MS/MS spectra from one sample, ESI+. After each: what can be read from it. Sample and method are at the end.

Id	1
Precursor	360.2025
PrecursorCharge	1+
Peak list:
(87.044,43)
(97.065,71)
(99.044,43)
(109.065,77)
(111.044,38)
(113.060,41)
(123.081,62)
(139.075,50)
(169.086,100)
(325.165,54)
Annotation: Ion formula C17H30NO7+; adduct and structure open. Estimated probability 0.97. Retention 4.5 min.
Annotated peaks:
  87.044 C4H7O2+
  97.065 C6H9O+
  99.044 C5H7O2+
  109.065 C7H9O+
  111.044 C6H7O2+
  113.060 C6H9O2+
  139.075 C8H11O2+
  169.086 C9H13O3+
  325.165 C17H25O6+ loss of H2O + NH3

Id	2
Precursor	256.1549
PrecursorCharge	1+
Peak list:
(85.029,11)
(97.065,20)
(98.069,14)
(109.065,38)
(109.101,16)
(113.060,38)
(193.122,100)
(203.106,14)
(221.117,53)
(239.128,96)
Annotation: C13H22NO4+; most likely C13H18O4 as [M+NH4]+. No structure assigned. Estimated probability 0.99. Retention 4.5 min.
Annotated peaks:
  85.029 C4H5O2+
  97.065 C6H9O+
  109.065 C7H9O+
  109.101 C8H13+
  113.060 C6H9O2+
  193.122 C12H17O2+ loss of CH5NO2
  203.106 C13H15O2+ loss of 2 H2O + NH3
  221.117 C13H17O3+ loss of H2O + NH3
  239.128 C13H19O4+ loss of NH3

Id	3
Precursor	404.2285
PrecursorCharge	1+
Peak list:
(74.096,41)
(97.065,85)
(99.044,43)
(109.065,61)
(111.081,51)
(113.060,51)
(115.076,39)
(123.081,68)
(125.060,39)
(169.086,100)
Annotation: Ion formula C19H34NO8+; adduct and structure open. Estimated probability 0.92. Retention 4.5 min.
Annotated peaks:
  97.065 C6H9O+
  99.044 C5H7O2+
  109.065 C7H9O+
  111.081 C7H11O+
  113.060 C6H9O2+
  115.076 C6H11O2+
  125.060 C7H9O2+
  169.086 C9H13O3+

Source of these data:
Species named by the depositors: Cyanobacteria
Mass spectrometer: Q Exactive
Study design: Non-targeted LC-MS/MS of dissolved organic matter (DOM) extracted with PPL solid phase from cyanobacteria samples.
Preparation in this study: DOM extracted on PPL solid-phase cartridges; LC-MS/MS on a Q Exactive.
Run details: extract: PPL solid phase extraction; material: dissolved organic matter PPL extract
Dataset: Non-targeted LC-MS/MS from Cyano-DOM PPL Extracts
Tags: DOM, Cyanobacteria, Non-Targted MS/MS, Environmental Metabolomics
